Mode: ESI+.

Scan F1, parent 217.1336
{[200.1064,100] [C13H14NO+ (loss of NH3)] [185.0828,37] [C12H11NO+•] [184.0747,23] [198.0925,21] [173.0804,19] [110.0718,16] [141.0628,13] [201.1145,12] [C13H15NO+•] [171.1025,12] [130.0662,9] [186.0867,9] [158.0572,8] [188.1092,8] [202.9622,7] [117.0533,7] [174.0901,6] [C11H12NO+ (loss of C2H5N)] [159.0953,6] [170.1032,6] [171.0600,6] [168.0787,6] [97.0646,6] [C6H9O+] [144.0819,6] [146.0581,6] [125.0688,6] [107.0473,6] [183.0656,5] [196.9404,5] [133.0506,5] [113.0295,5] [137.1089,5] [146.9619,5]}
What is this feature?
C13H17N2O+; most likely C13H16N2O as [M+H]+. No structure assigned. Confidence 0.94. Retention time: 3.1 min.
Chance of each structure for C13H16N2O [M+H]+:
  1,1-dimethyl-2,3,4,9-tetrahydropyrido[3,4-b]indol-7-ol, CC1(C)NCCc2c1[nH]c1cc(O)ccc21, p=0.15
  1-ethyl-2,3,4,9-tetrahydro-1H-pyrido[3,4-b]indol-6-ol, CCC1NCCc2c1[nH]c1ccc(O)cc21, p=0.06
  1,1-dimethyl-2,3,4,9-tetrahydropyrido[3,4-b]indol-6-ol, CC1(C)NCCc2c1[nH]c1ccc(O)cc21 (in silico), p=0.04
  none of these, p=0.75

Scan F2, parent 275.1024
{[184.0740,100] [C12H10NO+ (loss of C2H5NO3)] [202.0862,76] [C12H12NO2+ (loss of C2H3NO2)] [147.0432,43] [C9H7O2+] [156.0802,29] [C11H10N+] [159.0946,20] [203.0875,18] [168.0773,15] [C9H12O3+•] [194.0607,13] [118.0648,12] [C8H8N+] [240.0658,8] [C14H10NO3+ (loss of H2O + NH3)] [198.0491,8] [185.0788,8] [142.0654,8] [C10H8N+] [165.0530,7] [C9H9O3+] [212.0678,7] [154.0639,7] [C11H8N+] [170.0580,6] [183.0968,6] [213.0658,6] [C12H9N2O2+ (loss of C2H6O2)] [157.0815,6] [196.0698,5] [200.0760,5] [130.0664,5] [146.0573,5] [158.1001,5] [167.0665,4] [172.0726,4] [192.1102,4] [229.0984,4]}
What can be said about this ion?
Best formula C14H14N2O4 as [M+H]+; not identified further. Retention time: 8.1 min.

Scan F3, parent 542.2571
{[244.1289,100] [187.1075,47] [C8H15N2O3+] [155.0804,33] [C7H11N2O2+] [414.1972,33] [C17H28N5O7+] [357.1763,31] [C15H25N4O6+] [127.0868,30] [C6H11N2O+] [301.1500,20] [171.0760,18] [C7H11N2O3+] [147.0768,17] [C5H11N2O3+] [245.1283,14] [C14H17N2O2+] [227.1012,10] [C10H15N2O4+] [415.1948,9] [374.2054,8] [143.0801,7] [C6H11N2O2+] [268.1268,7] [244.0929,6] [325.1518,6] [C19H21N2O3+] [358.1761,6] [C19H24N3O4+] [228.0943,5] [129.1027,5] [C6H13N2O+] [130.0490,4] [C5H8NO3+]}
Identity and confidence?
Best formula C22H35N7O9 as [M+H]+; not identified further. Retention time: 1.3 min.

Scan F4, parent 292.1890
{[120.0798,100] [C8H10N+] [166.0824,17] [158.0585,14] [C10H8NO+] [131.0495,14] [C9H7O+] [249.1570,12] [177.9966,7] [202.0473,7] [131.0696,6] [C6H11O3+] [108.0564,6] [247.1118,5]}
Best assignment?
C17H26NO3+; most likely C17H25NO3 as [M+H]+. No structure assigned. Likely class: Carboxylic acids and derivatives. Confidence 0.91. Retention time: 8.5 min.
Chance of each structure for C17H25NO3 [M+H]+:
  Phe-C8:0, CCCCCCCC(=O)NC(Cc1ccccc1)C(=O)O, p=0.18
  none of these, p=0.82

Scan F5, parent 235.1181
{[235.1180,100] [C11H15N4O2+ precursor] [110.0712,92] [C5H8N3+] [162.1023,15] [C9H12N3+ (loss of C2H3NO2)] [207.1229,13] [C10H15N4O+ (loss of CO)] [217.1075,13] [C11H13N4O+ (loss of H2O)] [129.1025,6] [166.0606,6] [C7H8N3O2+ (loss of C4H7N)] [111.0736,6] [154.0738,4]}
What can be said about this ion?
Composition C11H15N4O2+; not identified further. Likely class: Carboxylic acids and derivatives. Confidence 1.00. Retention time: 1.2 min.

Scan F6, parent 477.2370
{[229.1540,100] [C11H21N2O3+] [151.0618,32] [C6H7N4O+] [214.0526,31] [C9H12NO3S+] [150.0547,25] [C8H8NO2+] [157.0969,25] [C7H13N2O2+] [249.0890,18] [168.0647,16] [C8H10NO3+] [230.1566,12] [185.0918,6] [C8H13N2O3+] [183.1478,6] [C10H19N2O+] [124.0393,5] [C6H6NO2+]}
Annotation?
C20H37N4O7S+; most likely C20H36N4O7S as [M+H]+. No structure assigned. Likely class: Polypeptides. Confidence 0.91. Retention time: 3.8 min.
Chance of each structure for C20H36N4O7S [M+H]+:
  CCC(C)C(NC(=O)C1CCCN1C(=O)C(CCS(C)=O)NC(=O)C(N)C(C)O)C(=O)O (in silico), p=0.08
  CC(C)CC(NC(=O)C1CCCN1C(=O)C(CCS(C)=O)NC(=O)C(N)C(C)O)C(=O)O (in silico), p=0.03
  none of these, p=0.89

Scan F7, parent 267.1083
{[211.1071,100] [C10H15N2O3+ (loss of CN2O)] [110.0712,22] [C5H8N3+] [136.0619,15] [C7H8N2O+•] [141.0656,11] [C6H9N2O2+] [176.0820,11] [C9H10N3O+ (loss of C2H5NO3)] [183.1123,10] [C9H15N2O2+ (loss of C2N2O2)] [156.0761,10] [C6H10N3O2+] [165.1013,9] [C9H13N2O+] [221.1025,8] [C10H13N4O2+ (loss of CH2O2)] [210.1222,5]}
Which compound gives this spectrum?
C11H15N4O4+; most likely C11H14N4O4 as [M+H]+. No structure assigned. Likely class: Carboxylic acids and derivatives. Confidence 0.83. Retention time: 1.1 min.
Chance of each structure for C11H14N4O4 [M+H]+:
  O=C1CCC(C(=O)NC(Cc2cnc[nH]2)C(=O)O)N1, p=0.22
  none of these, p=0.78

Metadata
Source: Staphylococcus aureus
Mass spectrometer: maXis
Preparation in this study: Supernatant adsorbed on XAD16 resin (4 h shaking), eluted with methanol, freeze-dried, resuspended; UPLC C18 (Kinetex 50x2.1 mm), maXis Q-TOF, ESI positive.
Medium: BHI liquid medium
Treatment: monoculture
Material: culture supernatant XAD16 extract
Method: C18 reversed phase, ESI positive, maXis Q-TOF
Setting: anaerobic culture
Strain: JE2
Project: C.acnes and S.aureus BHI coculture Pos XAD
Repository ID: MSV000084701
